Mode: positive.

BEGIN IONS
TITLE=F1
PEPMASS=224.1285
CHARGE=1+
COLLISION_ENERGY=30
58.0653 25 C3H8N+ (C9H10O3 lost)
60.0809 14 C3H10N+ (C9H8O3 lost)
79.0544 13 C6H7+ (C6H11NO3 lost)
93.0700 42 C7H9+ (C5H9NO3 lost)
121.0650 41 C8H9O+ (C4H9NO2 lost)
155.9751 15
165.0549 89 C9H9O3+ (C3H9N lost)
177.9568 15
200.9729 10
224.1285 100 C12H18NO3+ (precursor)
END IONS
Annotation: Ion formula C12H18NO3+; adduct and structure open. tR 3.4 min.

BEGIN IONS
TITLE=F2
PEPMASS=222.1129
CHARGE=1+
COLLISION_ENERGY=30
58.0653 85 C3H8N+ (C9H8O3 lost)
59.0492 94 C3H7O+ (C9H9NO2 lost)
103.0759 23 C5H11O2+ (C7H5NO lost)
119.0493 63 C8H7O+ (C4H9NO2 lost)
135.0443 25 C8H7O2+ (C4H9NO lost)
163.0395 82 C9H7O3+ (C3H9N lost)
163.0759 63 C10H11O2+ (C2H5NO lost)
178.1243 30
222.1131 100 C12H16NO3+ (precursor)
END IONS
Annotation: Ion formula C12H16NO3+; adduct and structure open. tR 3.4 min.

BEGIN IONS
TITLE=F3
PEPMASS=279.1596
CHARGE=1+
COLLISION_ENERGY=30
95.0860 11 C7H11+ (C9H12O4 lost)
149.0239 100 C8H5O3+ (C8H18O lost)
155.0920 8
END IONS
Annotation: Ion formula C16H23O4+; adduct and structure open. Likely class: Benzene and substituted derivatives. tR 3.4 min.
Chance of each structure for C16H22O4 [M+H]+: Dibutyl phthalate, CCCCOC(=O)c1ccccc1C(=O)OCCCC, p=0.34; Diisobutyl phthalate, CC(C)COC(=O)c1ccccc1C(=O)OCC(C)C, p=0.06; MEHP, CCCCC(CC)COC(=O)c1ccccc1C(=O)O, p=0.04; Octyl hydrogen phthalate, CCCCCCCCOC(=O)c1ccccc1C(=O)O, p=0.04; something else, p=0.52

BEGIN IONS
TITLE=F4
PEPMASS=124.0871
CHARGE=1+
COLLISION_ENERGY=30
40.9135 3
42.0340 45 C2H4N+ (C4H6N2 lost)
82.0140 5
96.0440 4
100.0246 9
124.0870 100 C6H10N3+ (precursor)
END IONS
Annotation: Ion formula C6H10N3+; adduct and structure open. tR 3.4 min.
Chance of each structure for C6H9N3 [M+H]+: benzene-1,2,4-triamine, Nc1ccc(N)c(N)c1, p=0.15; 3,3'-Iminobispropanenitrile, N#CCCNCCC#N, p=0.06; benzene-1,3,5-triamine, Nc1cc(N)cc(N)c1, p=0.06; 2-amino-4,6-dimethylpyrimidine, Cc1cc(C)nc(N)n1, p=0.05; something else, p=0.68

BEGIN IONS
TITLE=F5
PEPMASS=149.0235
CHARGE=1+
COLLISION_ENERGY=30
121.0287 12 C7H5O2+ (CO lost)
121.0385 3
126.9724 5
130.9661 2
149.0237 100 C8H5O3+ (precursor)
END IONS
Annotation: Ion formula C8H5O3+; adduct and structure open. tR 3.4 min.

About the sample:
Organism or sample type: Thermus thermophilus
Acquired on: Thermo Orbitrap Exploris 120
Sample metadata: treatment: thermophilic isolate inoculated, 55 C for 48 hours; group: thermophile; material: sterilized milk culture; strain: isolate AR1; method: positive ion mode; chromatography: Reversed phase; ACQUITY UPLC HSS T3 (150 x 2.1mm,1.8um)
Study: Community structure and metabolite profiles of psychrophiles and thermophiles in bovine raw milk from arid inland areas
